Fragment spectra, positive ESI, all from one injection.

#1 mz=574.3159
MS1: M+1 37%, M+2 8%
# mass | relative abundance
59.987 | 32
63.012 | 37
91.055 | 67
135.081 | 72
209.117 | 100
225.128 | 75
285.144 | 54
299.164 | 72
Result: The ion is C35H44NO6+. Likely class: Benzene and substituted derivatives. tR 225 s. Energy setting: 30.
Peaks: 91.055 C7H7+; 135.081 C9H11O+; 209.117 C12H17O3+; 225.128 C16H17O+; 299.164 C19H23O3+

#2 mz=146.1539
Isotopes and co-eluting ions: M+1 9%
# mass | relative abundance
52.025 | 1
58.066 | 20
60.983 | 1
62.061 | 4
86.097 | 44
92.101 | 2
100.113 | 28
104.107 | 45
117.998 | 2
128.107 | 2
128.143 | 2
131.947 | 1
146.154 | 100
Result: Likely formula C8H19NO ([M+H]+, ion C8H20NO+). Likely class: Organonitrogen compounds. tR 225 s. Energy setting: 30.
Candidates for C8H19NO [M+H]+, with the chance of each: N-ethyl-N-propylpropan-1-amine oxide, CCC[N+]([O-])(CC)CCC, p=31%; CCCC[N+](C)([O-])CCC (in silico), p=6%; something else, p=63%
Peaks: 58.066 C3H8N+ (loss of C5H12O); 62.061 C2H8NO+ (loss of C6H12); 86.097 C5H12N+ (loss of C3H8O); 100.113 C6H14N+ (loss of C2H6O); 104.107 C5H14NO+ (loss of C3H6); 146.154 C8H20NO+ (precursor)

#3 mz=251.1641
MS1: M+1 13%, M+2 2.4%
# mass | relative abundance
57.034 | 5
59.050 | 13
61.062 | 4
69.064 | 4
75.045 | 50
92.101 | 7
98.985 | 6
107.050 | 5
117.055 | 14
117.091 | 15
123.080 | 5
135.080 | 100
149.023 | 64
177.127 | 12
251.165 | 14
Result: The ion is C15H23O3+. Possibly formed in the source. tR 227 s. Energy setting: 30.
Peaks: 57.034 C3H5O+ (loss of C12H18O2); 59.050 C3H7O+ (loss of C12H16O2); 75.045 C3H7O2+ (loss of C12H16O); 107.050 C7H7O+ (loss of C8H16O2); 117.055 C5H9O3+ (loss of C10H14); 117.091 C6H13O2+ (loss of C9H10O); 123.080 C8H11O+ (loss of C7H12O2); 135.080 C9H11O+ (loss of C6H12O2); 177.127 C12H17O+ (loss of C3H6O2); 251.165 C15H23O3+ (precursor)

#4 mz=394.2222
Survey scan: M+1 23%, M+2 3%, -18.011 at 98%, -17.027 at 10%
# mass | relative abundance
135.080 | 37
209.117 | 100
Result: [M+NH4]+ of C21H28O6: Bisphenol A bis(2,3-dihydroxypropyl) ether, CC(C)(c1ccc(OCC(O)CO)cc1)c1ccc(OCC(O)CO)cc1. Likely class: Benzene and substituted derivatives. tR 228 s. Energy setting: 30.
Candidates for C21H28O6 [M+NH4]+, with the chance of each: Bisphenol A bis(2,3-dihydroxypropyl) ether, CC(C)(c1ccc(OCC(O)CO)cc1)c1ccc(OCC(O)CO)cc1, p=93%; something else, p=7%
Peaks: 135.080 C9H11O+; 209.117 C12H17O3+ (piece *C(C)(C)c1ccc(OCC(O)CO)cc1)

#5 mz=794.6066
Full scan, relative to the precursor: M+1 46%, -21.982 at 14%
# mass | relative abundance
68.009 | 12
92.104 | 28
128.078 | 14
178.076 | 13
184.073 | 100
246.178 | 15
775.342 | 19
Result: ether phosphatidylcholine; PC O-38:5; C46H84NO7P; [M+H]+. Only the total of carbons and double bonds is known. tR 230 s. Energy setting: 30.
Peaks: 184.073 C9H12O4+•

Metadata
Source: Homo sapiens
MS platform: Thermo Q Exactive Orbitrap
Material: cultured CD34+-derived reticulocytes
Method: lipidomics, positive mode
Extract: MeOH:MeCN:H2O (5:3:2)
Title: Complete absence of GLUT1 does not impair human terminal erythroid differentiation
